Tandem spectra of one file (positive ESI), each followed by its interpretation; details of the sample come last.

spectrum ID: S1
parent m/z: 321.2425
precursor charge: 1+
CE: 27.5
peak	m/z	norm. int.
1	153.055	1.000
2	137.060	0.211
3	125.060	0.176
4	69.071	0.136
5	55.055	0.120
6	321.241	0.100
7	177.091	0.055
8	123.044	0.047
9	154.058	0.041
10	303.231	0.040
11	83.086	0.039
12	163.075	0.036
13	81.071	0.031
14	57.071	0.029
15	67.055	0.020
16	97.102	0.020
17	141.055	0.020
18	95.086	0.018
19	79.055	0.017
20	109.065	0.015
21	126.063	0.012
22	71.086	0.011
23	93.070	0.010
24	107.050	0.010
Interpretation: Ion formula C20H33O3+; adduct and structure open. Estimated probability 0.99.
Peak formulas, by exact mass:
- 55.055 C4H7+
- 69.071 C5H9+
- 123.044 C7H7O2+
- 125.060 C7H9O2+
- 137.060 C8H9O2+
- 153.055 C8H9O3+
- 177.091 C11H13O2+
- 303.231 C20H31O2+ (loss of H2O)
- 321.241 C20H33O3+ precursor

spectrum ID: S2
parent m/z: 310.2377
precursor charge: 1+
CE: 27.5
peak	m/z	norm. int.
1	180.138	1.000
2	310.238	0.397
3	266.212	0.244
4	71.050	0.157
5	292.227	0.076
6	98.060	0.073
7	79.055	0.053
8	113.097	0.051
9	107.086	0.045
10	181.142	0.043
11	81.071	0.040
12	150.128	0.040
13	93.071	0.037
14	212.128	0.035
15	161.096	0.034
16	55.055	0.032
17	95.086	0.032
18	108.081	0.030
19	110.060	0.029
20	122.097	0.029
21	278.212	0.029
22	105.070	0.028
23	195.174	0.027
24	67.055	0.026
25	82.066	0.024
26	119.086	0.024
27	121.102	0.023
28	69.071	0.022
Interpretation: Ion formula C18H32NO3+; adduct and structure open. Estimated probability 0.99.
Peak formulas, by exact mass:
- 71.050 C4H7O+
- 79.055 C6H7+
- 81.071 C6H9+
- 98.060 C5H8NO+
- 107.086 C8H11+
- 113.097 C7H13O+
- 150.128 C10H16N+
- 180.138 C11H18NO+
- 266.212 C16H28NO2+ (loss of C2H4O)
- 292.227 C18H30NO2+ (loss of H2O)
- 310.238 C18H32NO3+ precursor

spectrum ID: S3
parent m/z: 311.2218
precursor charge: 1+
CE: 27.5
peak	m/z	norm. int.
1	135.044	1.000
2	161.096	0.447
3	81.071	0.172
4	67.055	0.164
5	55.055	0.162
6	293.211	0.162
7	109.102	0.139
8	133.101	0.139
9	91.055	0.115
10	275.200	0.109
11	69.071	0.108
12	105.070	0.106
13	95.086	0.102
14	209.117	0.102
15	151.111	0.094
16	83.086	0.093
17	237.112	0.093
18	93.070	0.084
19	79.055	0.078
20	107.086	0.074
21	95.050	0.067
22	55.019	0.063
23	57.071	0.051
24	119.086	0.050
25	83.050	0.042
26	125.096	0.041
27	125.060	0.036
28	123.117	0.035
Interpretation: Ion formula C18H31O4+; adduct and structure open. Estimated probability 1.00.
Peak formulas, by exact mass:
- 55.019 C3H3O+
- 55.055 C4H7+
- 57.071 C4H9+
- 67.055 C5H7+
- 69.071 C5H9+
- 79.055 C6H7+
- 81.071 C6H9+
- 83.050 C5H7O+
- 83.086 C6H11+
- 91.055 C7H7+
- 93.070 C7H9+
- 95.050 C6H7O+
- 95.086 C7H11+
- 105.070 C8H9+
- 107.086 C8H11+
- 109.102 C8H13+
- 119.086 C9H11+
- 125.096 C8H13O+
- 133.101 C10H13+
- 135.044 C8H7O2+
- 151.111 C10H15O+
- 161.096 C11H13O+
- 209.117 C12H17O3+
- 275.200 C18H27O2+ (loss of 2 H2O)
- 293.211 C18H29O3+ (loss of H2O)

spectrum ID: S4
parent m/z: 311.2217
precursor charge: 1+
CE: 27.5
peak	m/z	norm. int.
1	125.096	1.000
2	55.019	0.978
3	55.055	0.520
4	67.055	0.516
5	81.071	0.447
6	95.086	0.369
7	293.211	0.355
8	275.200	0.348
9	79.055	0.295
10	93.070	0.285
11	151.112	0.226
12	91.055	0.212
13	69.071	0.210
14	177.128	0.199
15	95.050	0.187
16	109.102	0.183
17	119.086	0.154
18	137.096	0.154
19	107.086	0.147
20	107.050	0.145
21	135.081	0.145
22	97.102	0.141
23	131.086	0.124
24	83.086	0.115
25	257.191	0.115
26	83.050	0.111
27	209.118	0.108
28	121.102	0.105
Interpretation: Ion formula C18H31O4+; adduct and structure open. Estimated probability 1.00.
Peak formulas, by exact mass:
- 55.019 C3H3O+
- 55.055 C4H7+
- 67.055 C5H7+
- 69.071 C5H9+
- 79.055 C6H7+
- 81.071 C6H9+
- 83.050 C5H7O+
- 83.086 C6H11+
- 91.055 C7H7+
- 93.070 C7H9+
- 95.050 C6H7O+
- 95.086 C7H11+
- 97.102 C7H13+
- 107.050 C7H7O+
- 107.086 C8H11+
- 109.102 C8H13+
- 119.086 C9H11+
- 121.102 C9H13+
- 125.096 C8H13O+
- 131.086 C10H11+
- 135.081 C9H11O+
- 137.096 C9H13O+
- 151.112 C10H15O+
- 177.128 C12H17O+
- 209.118 C12H17O3+
- 257.191 C18H25O+ (loss of 3 H2O)
- 275.200 C18H27O2+ (loss of 2 H2O)
- 293.211 C18H29O3+ (loss of H2O)

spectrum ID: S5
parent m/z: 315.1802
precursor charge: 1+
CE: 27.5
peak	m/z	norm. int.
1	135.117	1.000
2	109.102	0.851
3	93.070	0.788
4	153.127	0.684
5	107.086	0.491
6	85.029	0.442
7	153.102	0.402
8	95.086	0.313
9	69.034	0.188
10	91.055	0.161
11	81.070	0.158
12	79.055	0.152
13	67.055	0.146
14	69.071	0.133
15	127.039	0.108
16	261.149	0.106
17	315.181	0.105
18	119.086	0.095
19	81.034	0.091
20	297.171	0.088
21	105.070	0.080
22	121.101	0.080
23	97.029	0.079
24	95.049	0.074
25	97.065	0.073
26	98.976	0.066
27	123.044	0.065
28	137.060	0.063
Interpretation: Ion formula C16H27O6+; adduct and structure open. Estimated probability 0.99.
Peak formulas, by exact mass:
- 67.055 C5H7+
- 69.034 C4H5O+
- 69.071 C5H9+
- 79.055 C6H7+
- 81.034 C5H5O+
- 81.070 C6H9+
- 85.029 C4H5O2+
- 91.055 C7H7+
- 93.070 C7H9+
- 95.049 C6H7O+
- 95.086 C7H11+
- 97.029 C5H5O2+
- 97.065 C6H9O+
- 105.070 C8H9+
- 107.086 C8H11+
- 109.102 C8H13+
- 119.086 C9H11+
- 121.101 C9H13+
- 123.044 C7H7O2+
- 127.039 C6H7O3+
- 135.117 C10H15+
- 137.060 C8H9O2+
- 153.127 C10H17O+
- 261.149 C16H21O3+ (loss of 3 H2O)
- 297.171 C16H25O5+ (loss of H2O)
- 315.181 C16H27O6+ precursor

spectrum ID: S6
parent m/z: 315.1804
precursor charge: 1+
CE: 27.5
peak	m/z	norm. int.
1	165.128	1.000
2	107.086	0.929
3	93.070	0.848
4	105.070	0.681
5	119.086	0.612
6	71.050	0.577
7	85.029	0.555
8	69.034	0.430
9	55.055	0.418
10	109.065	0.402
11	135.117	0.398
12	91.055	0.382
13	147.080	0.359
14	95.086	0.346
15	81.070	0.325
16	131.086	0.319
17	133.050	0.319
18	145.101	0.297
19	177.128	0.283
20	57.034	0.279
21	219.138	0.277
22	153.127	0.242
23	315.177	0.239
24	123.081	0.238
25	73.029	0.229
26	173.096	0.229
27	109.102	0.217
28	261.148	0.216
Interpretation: Ion formula C16H27O6+; adduct and structure open. Estimated probability 0.99.
Peak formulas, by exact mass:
- 55.055 C4H7+
- 57.034 C3H5O+
- 69.034 C4H5O+
- 71.050 C4H7O+
- 73.029 C3H5O2+
- 81.070 C6H9+
- 85.029 C4H5O2+
- 91.055 C7H7+
- 93.070 C7H9+
- 95.086 C7H11+
- 105.070 C8H9+
- 107.086 C8H11+
- 109.065 C7H9O+
- 109.102 C8H13+
- 119.086 C9H11+
- 123.081 C8H11O+
- 131.086 C10H11+
- 133.050 C5H9O4+
- 135.117 C10H15+
- 145.101 C11H13+
- 147.080 C10H11O+
- 153.127 C10H17O+
- 165.128 C11H17O+
- 173.096 C12H13O+
- 177.128 C12H17O+
- 219.138 C14H19O2+ (loss of C2H8O4)
- 261.148 C16H21O3+ (loss of 3 H2O)

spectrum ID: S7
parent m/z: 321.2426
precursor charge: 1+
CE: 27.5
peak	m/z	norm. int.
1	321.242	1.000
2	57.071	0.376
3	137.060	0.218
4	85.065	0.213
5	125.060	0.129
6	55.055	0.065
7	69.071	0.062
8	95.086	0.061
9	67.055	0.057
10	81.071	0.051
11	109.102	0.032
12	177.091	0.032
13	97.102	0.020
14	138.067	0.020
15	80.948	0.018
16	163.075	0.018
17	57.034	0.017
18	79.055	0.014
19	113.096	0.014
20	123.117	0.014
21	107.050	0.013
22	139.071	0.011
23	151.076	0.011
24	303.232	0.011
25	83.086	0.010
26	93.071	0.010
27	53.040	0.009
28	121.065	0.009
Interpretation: C20H33O3+; most likely C20H32O3 as [M+H]+. No structure assigned. Estimated probability 0.99.
Peak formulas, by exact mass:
- 55.055 C4H7+
- 57.034 C3H5O+
- 57.071 C4H9+
- 67.055 C5H7+
- 69.071 C5H9+
- 81.071 C6H9+
- 85.065 C5H9O+
- 95.086 C7H11+
- 97.102 C7H13+
- 109.102 C8H13+
- 125.060 C7H9O2+
- 137.060 C8H9O2+
- 163.075 C10H11O2+
- 177.091 C11H13O2+
- 321.242 C20H33O3+ precursor
Candidates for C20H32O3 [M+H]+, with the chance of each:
- CCCCC(=O)CCCCCCCCc1cc(O)cc(OC)c1 (in silico) 0.13
- none of these 0.87

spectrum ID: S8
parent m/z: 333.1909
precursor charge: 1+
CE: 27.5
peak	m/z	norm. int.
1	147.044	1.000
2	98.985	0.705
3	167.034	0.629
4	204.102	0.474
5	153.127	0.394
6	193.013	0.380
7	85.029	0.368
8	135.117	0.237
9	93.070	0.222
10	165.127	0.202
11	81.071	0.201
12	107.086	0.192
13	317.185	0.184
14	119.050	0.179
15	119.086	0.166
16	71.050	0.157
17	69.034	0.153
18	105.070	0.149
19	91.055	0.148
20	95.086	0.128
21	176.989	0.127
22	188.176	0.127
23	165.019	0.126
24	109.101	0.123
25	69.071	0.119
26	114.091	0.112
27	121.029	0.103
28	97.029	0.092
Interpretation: C16H29O7+; most likely C16H28O7 as [M+H]+. No structure assigned. Estimated probability 0.96.
Peak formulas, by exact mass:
- 69.034 C4H5O+
- 69.071 C5H9+
- 71.050 C4H7O+
- 81.071 C6H9+
- 85.029 C4H5O2+
- 91.055 C7H7+
- 93.070 C7H9+
- 95.086 C7H11+
- 97.029 C5H5O2+
- 105.070 C8H9+
- 107.086 C8H11+
- 109.101 C8H13+
- 119.050 C8H7O+
- 119.086 C9H11+
- 121.029 C7H5O2+
- 135.117 C10H15+
- 147.044 C9H7O2+
- 153.127 C10H17O+
- 165.019 C8H5O4+
- 165.127 C11H17O+
- 167.034 C8H7O4+

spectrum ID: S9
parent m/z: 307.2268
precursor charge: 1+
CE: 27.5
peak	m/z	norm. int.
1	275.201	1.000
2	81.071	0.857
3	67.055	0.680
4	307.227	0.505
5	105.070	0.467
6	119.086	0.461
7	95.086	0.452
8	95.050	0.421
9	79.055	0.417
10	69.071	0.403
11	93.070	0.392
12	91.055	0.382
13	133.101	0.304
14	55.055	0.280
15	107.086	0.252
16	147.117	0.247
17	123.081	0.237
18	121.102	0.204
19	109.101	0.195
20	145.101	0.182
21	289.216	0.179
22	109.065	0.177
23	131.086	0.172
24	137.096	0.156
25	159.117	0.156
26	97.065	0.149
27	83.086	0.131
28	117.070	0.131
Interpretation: Ion formula C19H31O3+; adduct and structure open. Estimated probability 1.00.
Peak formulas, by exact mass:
- 55.055 C4H7+
- 67.055 C5H7+
- 69.071 C5H9+
- 79.055 C6H7+
- 81.071 C6H9+
- 83.086 C6H11+
- 91.055 C7H7+
- 93.070 C7H9+
- 95.050 C6H7O+
- 95.086 C7H11+
- 97.065 C6H9O+
- 105.070 C8H9+
- 107.086 C8H11+
- 109.065 C7H9O+
- 109.101 C8H13+
- 117.070 C9H9+
- 119.086 C9H11+
- 121.102 C9H13+
- 123.081 C8H11O+
- 131.086 C10H11+
- 133.101 C10H13+
- 137.096 C9H13O+
- 145.101 C11H13+
- 147.117 C11H15+
- 159.117 C12H15+
- 275.201 C18H27O2+ (loss of CH4O)
- 289.216 C19H29O2+ (loss of H2O)
- 307.227 C19H31O3+ precursor
Candidates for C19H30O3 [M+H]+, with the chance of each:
- CCC=CCC1C(=O)C=CC1CCCCCCCC(=O)OC 0.10
- none of these 0.90

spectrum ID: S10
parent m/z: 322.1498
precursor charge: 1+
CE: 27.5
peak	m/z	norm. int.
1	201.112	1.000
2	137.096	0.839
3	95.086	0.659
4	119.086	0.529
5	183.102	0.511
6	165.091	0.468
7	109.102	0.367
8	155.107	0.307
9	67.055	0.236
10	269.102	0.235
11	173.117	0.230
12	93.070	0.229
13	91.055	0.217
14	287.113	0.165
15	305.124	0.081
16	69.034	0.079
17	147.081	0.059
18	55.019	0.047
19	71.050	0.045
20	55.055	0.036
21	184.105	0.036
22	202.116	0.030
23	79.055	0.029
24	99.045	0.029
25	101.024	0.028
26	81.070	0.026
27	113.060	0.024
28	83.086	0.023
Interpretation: C13H24NO8+; most likely C13H20O8 as [M+NH4]+. No structure assigned. Estimated probability 0.98.
Peak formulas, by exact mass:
- 55.019 C3H3O+
- 67.055 C5H7+
- 69.034 C4H5O+
- 71.050 C4H7O+
- 91.055 C7H7+
- 93.070 C7H9+
- 95.086 C7H11+
- 109.102 C8H13+
- 119.086 C9H11+
- 137.096 C9H13O+
- 147.081 C10H11O+
- 155.107 C9H15O2+
- 165.091 C10H13O2+
- 173.117 C9H17O3+
- 183.102 C10H15O3+
- 201.112 C10H17O4+
- 269.102 C13H17O6+ (loss of 2 H2O + NH3)
- 287.113 C13H19O7+ (loss of H2O + NH3)
- 305.124 C13H21O8+ (loss of NH3)

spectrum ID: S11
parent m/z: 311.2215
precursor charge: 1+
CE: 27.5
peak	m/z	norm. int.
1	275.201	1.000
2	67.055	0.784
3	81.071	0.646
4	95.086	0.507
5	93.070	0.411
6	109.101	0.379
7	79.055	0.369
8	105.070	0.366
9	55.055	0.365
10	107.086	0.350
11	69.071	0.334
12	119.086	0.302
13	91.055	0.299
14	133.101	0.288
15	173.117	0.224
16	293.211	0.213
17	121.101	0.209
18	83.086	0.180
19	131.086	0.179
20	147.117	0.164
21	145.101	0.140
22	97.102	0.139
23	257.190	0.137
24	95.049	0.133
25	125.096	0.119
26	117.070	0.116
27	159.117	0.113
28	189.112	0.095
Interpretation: Ion formula C18H31O4+; adduct and structure open. Estimated probability 1.00.
Peak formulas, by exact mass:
- 55.055 C4H7+
- 67.055 C5H7+
- 69.071 C5H9+
- 79.055 C6H7+
- 81.071 C6H9+
- 83.086 C6H11+
- 91.055 C7H7+
- 93.070 C7H9+
- 95.049 C6H7O+
- 95.086 C7H11+
- 97.102 C7H13+
- 105.070 C8H9+
- 107.086 C8H11+
- 109.101 C8H13+
- 117.070 C9H9+
- 119.086 C9H11+
- 121.101 C9H13+
- 125.096 C8H13O+
- 131.086 C10H11+
- 133.101 C10H13+
- 145.101 C11H13+
- 147.117 C11H15+
- 159.117 C12H15+
- 173.117 C9H17O3+
- 189.112 C9H17O4+
- 257.190 C18H25O+ (loss of 3 H2O)
- 275.201 C18H27O2+ (loss of 2 H2O)
- 293.211 C18H29O3+ (loss of H2O)

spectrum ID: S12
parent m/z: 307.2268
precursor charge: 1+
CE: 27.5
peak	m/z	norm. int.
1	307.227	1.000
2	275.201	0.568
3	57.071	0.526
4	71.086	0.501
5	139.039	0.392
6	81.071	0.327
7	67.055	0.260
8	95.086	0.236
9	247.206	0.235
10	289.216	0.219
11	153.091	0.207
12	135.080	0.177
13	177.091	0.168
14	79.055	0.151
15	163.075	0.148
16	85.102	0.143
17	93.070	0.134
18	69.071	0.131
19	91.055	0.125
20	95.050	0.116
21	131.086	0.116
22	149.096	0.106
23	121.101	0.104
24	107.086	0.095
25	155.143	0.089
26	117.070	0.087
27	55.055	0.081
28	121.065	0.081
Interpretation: Ion formula C19H31O3+; adduct and structure open. Estimated probability 1.00.
Peak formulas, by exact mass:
- 55.055 C4H7+
- 57.071 C4H9+
- 67.055 C5H7+
- 69.071 C5H9+
- 71.086 C5H11+
- 79.055 C6H7+
- 81.071 C6H9+
- 85.102 C6H13+
- 91.055 C7H7+
- 93.070 C7H9+
- 95.050 C6H7O+
- 95.086 C7H11+
- 107.086 C8H11+
- 117.070 C9H9+
- 121.065 C8H9O+
- 121.101 C9H13+
- 131.086 C10H11+
- 135.080 C9H11O+
- 139.039 C7H7O3+
- 149.096 C10H13O+
- 153.091 C9H13O2+
- 155.143 C10H19O+
- 163.075 C10H11O2+
- 177.091 C11H13O2+
- 247.206 C17H27O+ (loss of C2H4O2)
- 275.201 C18H27O2+ (loss of CH4O)
- 289.216 C19H29O2+ (loss of H2O)
- 307.227 C19H31O3+ precursor

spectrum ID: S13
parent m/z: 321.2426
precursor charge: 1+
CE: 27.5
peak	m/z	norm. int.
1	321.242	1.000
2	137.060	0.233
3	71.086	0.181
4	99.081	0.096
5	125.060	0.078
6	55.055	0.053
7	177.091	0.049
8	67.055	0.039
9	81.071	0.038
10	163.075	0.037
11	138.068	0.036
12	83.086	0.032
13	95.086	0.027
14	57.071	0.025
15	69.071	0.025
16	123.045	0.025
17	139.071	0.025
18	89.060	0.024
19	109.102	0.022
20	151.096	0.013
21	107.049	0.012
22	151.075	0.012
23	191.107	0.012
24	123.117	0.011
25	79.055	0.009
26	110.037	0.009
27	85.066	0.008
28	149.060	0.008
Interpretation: C20H33O3+; most likely C20H32O3 as [M+H]+. No structure assigned. Estimated probability 0.99.
Peak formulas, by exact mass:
- 55.055 C4H7+
- 57.071 C4H9+
- 67.055 C5H7+
- 69.071 C5H9+
- 71.086 C5H11+
- 81.071 C6H9+
- 83.086 C6H11+
- 95.086 C7H11+
- 99.081 C6H11O+
- 107.049 C7H7O+
- 109.102 C8H13+
- 123.045 C7H7O2+
- 123.117 C9H15+
- 125.060 C7H9O2+
- 137.060 C8H9O2+
- 138.068 C8H10O2+•
- 151.075 C9H11O2+
- 163.075 C10H11O2+
- 177.091 C11H13O2+
- 191.107 C12H15O2+
- 321.242 C20H33O3+ precursor

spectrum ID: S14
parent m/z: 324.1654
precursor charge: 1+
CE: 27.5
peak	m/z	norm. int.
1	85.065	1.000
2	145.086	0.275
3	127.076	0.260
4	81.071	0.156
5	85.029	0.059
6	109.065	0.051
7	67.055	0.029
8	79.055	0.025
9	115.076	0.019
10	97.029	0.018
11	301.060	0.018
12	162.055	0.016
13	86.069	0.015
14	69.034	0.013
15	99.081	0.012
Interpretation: C13H26NO8+; most likely C13H22O8 as [M+NH4]+. No structure assigned. Estimated probability 0.99.
Peak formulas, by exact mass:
- 81.071 C6H9+
- 85.029 C4H5O2+
- 85.065 C5H9O+
- 109.065 C7H9O+
- 127.076 C7H11O2+
- 145.086 C7H13O3+

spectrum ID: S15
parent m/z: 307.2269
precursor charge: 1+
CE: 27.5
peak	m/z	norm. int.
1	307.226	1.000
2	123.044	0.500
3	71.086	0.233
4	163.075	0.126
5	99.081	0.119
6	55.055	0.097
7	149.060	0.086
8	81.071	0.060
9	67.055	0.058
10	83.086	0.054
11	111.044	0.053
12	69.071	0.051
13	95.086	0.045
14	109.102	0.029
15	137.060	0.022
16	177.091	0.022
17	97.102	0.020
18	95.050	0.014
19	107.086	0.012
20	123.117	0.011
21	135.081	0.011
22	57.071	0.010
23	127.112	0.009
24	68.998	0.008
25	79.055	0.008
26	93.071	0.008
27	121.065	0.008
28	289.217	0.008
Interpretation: Ion formula C19H31O3+; adduct and structure open. Estimated probability 1.00.
Peak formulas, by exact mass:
- 55.055 C4H7+
- 67.055 C5H7+
- 69.071 C5H9+
- 71.086 C5H11+
- 81.071 C6H9+
- 83.086 C6H11+
- 95.086 C7H11+
- 97.102 C7H13+
- 99.081 C6H11O+
- 109.102 C8H13+
- 111.044 C6H7O2+
- 123.044 C7H7O2+
- 137.060 C8H9O2+
- 149.060 C9H9O2+
- 163.075 C10H11O2+
- 177.091 C11H13O2+
- 307.226 C19H31O3+ precursor

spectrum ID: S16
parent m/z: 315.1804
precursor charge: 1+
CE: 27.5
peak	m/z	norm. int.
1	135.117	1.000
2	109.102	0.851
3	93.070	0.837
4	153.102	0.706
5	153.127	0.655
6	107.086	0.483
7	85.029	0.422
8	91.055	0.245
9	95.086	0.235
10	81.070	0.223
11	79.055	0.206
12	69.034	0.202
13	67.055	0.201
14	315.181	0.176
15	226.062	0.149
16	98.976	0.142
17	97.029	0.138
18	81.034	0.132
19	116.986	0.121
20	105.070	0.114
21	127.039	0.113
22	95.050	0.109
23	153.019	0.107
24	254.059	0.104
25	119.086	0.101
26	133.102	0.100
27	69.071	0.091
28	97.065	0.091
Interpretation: Ion formula C16H27O6+; adduct and structure open. Estimated probability 0.99.
Peak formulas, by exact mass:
- 67.055 C5H7+
- 69.034 C4H5O+
- 69.071 C5H9+
- 79.055 C6H7+
- 81.034 C5H5O+
- 81.070 C6H9+
- 85.029 C4H5O2+
- 91.055 C7H7+
- 93.070 C7H9+
- 95.050 C6H7O+
- 95.086 C7H11+
- 97.029 C5H5O2+
- 97.065 C6H9O+
- 105.070 C8H9+
- 107.086 C8H11+
- 109.102 C8H13+
- 119.086 C9H11+
- 127.039 C6H7O3+
- 133.102 C10H13+
- 135.117 C10H15+
- 153.019 C7H5O4+
- 153.127 C10H17O+
- 315.181 C16H27O6+ precursor

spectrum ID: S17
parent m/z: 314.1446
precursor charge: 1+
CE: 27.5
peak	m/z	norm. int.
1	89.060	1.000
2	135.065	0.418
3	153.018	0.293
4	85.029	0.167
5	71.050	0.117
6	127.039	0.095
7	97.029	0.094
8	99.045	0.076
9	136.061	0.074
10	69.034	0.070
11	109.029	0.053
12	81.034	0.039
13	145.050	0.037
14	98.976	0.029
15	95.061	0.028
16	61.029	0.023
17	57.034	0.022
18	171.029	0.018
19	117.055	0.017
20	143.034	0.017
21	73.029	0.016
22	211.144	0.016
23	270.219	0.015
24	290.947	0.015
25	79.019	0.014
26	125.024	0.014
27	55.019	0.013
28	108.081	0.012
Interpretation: C11H24NO9+; most likely C11H20O9 as [M+NH4]+. No structure assigned. Estimated probability 0.96.
Peak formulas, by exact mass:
- 69.034 C4H5O+
- 71.050 C4H7O+
- 85.029 C4H5O2+
- 89.060 C4H9O2+
- 97.029 C5H5O2+
- 99.045 C5H7O2+
- 109.029 C6H5O2+
- 127.039 C6H7O3+
- 135.065 C5H11O4+
- 153.018 C7H5O4+

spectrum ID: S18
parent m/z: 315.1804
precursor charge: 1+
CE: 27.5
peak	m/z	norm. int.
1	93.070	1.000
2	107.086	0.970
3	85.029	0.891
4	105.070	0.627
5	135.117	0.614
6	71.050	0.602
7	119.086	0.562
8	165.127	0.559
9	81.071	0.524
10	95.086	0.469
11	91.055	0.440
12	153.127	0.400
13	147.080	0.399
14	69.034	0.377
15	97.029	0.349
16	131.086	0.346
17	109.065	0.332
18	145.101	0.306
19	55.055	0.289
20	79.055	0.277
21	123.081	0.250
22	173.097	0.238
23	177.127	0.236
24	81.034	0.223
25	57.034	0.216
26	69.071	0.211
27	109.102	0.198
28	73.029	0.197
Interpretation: Ion formula C16H27O6+; adduct and structure open. Estimated probability 0.99.
Peak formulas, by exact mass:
- 55.055 C4H7+
- 57.034 C3H5O+
- 69.034 C4H5O+
- 69.071 C5H9+
- 71.050 C4H7O+
- 73.029 C3H5O2+
- 79.055 C6H7+
- 81.034 C5H5O+
- 81.071 C6H9+
- 85.029 C4H5O2+
- 91.055 C7H7+
- 93.070 C7H9+
- 95.086 C7H11+
- 97.029 C5H5O2+
- 105.070 C8H9+
- 107.086 C8H11+
- 109.065 C7H9O+
- 109.102 C8H13+
- 119.086 C9H11+
- 123.081 C8H11O+
- 131.086 C10H11+
- 135.117 C10H15+
- 145.101 C11H13+
- 147.080 C10H11O+
- 153.127 C10H17O+
- 165.127 C11H17O+
- 173.097 C12H13O+
- 177.127 C12H17O+

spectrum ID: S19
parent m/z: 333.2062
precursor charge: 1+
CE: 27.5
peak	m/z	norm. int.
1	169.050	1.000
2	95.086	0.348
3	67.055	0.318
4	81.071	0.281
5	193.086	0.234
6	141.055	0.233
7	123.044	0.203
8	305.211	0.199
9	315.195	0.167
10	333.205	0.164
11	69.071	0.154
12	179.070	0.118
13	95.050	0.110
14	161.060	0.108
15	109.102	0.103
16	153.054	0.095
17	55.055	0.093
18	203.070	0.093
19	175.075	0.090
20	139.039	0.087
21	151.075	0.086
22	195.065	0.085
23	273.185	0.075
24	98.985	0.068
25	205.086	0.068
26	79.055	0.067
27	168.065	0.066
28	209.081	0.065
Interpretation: Ion formula C20H29O4+; adduct and structure open. Estimated probability 1.00.
Peak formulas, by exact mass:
- 55.055 C4H7+
- 67.055 C5H7+
- 69.071 C5H9+
- 79.055 C6H7+
- 81.071 C6H9+
- 95.050 C6H7O+
- 95.086 C7H11+
- 109.102 C8H13+
- 123.044 C7H7O2+
- 139.039 C7H7O3+
- 141.055 C7H9O3+
- 151.075 C9H11O2+
- 153.054 C8H9O3+
- 161.060 C10H9O2+
- 169.050 C8H9O4+
- 175.075 C11H11O2+
- 179.070 C10H11O3+
- 193.086 C11H13O3+
- 195.065 C10H11O4+
- 203.070 C12H11O3+
- 205.086 C12H13O3+
- 209.081 C11H13O4+
- 273.185 C18H25O2+ (loss of C2H4O2)
- 305.211 C19H29O3+ (loss of CO)
- 315.195 C20H27O3+ (loss of H2O)
- 333.205 C20H29O4+ precursor

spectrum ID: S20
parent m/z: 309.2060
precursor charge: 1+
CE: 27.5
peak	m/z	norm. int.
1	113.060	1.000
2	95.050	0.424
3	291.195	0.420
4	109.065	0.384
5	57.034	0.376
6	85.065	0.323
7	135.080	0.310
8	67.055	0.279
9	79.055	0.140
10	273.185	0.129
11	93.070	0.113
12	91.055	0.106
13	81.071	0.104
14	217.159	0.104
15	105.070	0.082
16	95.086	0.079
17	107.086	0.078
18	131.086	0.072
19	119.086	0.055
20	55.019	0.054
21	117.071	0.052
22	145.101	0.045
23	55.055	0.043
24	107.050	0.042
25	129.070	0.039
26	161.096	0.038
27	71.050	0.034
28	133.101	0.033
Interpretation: Ion formula C18H29O4+; adduct and structure open. Estimated probability 0.97.
Peak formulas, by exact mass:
- 55.019 C3H3O+
- 55.055 C4H7+
- 57.034 C3H5O+
- 67.055 C5H7+
- 79.055 C6H7+
- 81.071 C6H9+
- 85.065 C5H9O+
- 91.055 C7H7+
- 93.070 C7H9+
- 95.050 C6H7O+
- 95.086 C7H11+
- 105.070 C8H9+
- 107.050 C7H7O+
- 107.086 C8H11+
- 109.065 C7H9O+
- 113.060 C6H9O2+
- 117.071 C9H9+
- 119.086 C9H11+
- 131.086 C10H11+
- 135.080 C9H11O+
- 145.101 C11H13+
- 217.159 C15H21O+ (loss of C3H8O3)
- 273.185 C18H25O2+ (loss of 2 H2O)
- 291.195 C18H27O3+ (loss of H2O)

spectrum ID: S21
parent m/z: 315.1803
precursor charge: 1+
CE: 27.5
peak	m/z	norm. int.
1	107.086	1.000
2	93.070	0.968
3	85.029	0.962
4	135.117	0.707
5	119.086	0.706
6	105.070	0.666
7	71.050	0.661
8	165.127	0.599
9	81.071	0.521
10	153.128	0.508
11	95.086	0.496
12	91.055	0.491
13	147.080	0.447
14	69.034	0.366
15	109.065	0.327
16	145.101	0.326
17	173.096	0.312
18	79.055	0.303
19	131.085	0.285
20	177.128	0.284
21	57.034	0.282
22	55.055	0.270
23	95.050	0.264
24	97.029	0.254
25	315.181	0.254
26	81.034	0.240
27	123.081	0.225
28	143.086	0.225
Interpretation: Ion formula C16H27O6+; adduct and structure open. Estimated probability 0.99.
Peak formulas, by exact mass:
- 55.055 C4H7+
- 57.034 C3H5O+
- 69.034 C4H5O+
- 71.050 C4H7O+
- 79.055 C6H7+
- 81.034 C5H5O+
- 81.071 C6H9+
- 85.029 C4H5O2+
- 91.055 C7H7+
- 93.070 C7H9+
- 95.050 C6H7O+
- 95.086 C7H11+
- 97.029 C5H5O2+
- 105.070 C8H9+
- 107.086 C8H11+
- 109.065 C7H9O+
- 119.086 C9H11+
- 123.081 C8H11O+
- 131.085 C10H11+
- 135.117 C10H15+
- 143.086 C11H11+
- 145.101 C11H13+
- 147.080 C10H11O+
- 153.128 C10H17O+
- 165.127 C11H17O+
- 173.096 C12H13O+
- 177.128 C12H17O+
- 315.181 C16H27O6+ precursor

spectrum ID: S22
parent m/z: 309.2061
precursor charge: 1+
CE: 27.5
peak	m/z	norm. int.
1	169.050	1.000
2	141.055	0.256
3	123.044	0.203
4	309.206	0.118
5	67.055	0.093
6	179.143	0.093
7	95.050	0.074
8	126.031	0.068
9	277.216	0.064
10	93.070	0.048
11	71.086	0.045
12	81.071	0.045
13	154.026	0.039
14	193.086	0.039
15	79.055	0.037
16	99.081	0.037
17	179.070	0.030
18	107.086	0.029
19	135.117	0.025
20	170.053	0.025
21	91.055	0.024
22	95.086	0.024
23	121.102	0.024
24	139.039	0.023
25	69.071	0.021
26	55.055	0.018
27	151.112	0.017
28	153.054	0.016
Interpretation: Ion formula C18H29O4+; adduct and structure open. Estimated probability 1.00.
Peak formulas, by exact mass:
- 67.055 C5H7+
- 71.086 C5H11+
- 81.071 C6H9+
- 93.070 C7H9+
- 95.050 C6H7O+
- 123.044 C7H7O2+
- 141.055 C7H9O3+
- 169.050 C8H9O4+
- 179.143 C12H19O+
- 309.206 C18H29O4+ precursor

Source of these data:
Species named by the depositors: Ardisia japonica
Instrument: Q Exactive
Title: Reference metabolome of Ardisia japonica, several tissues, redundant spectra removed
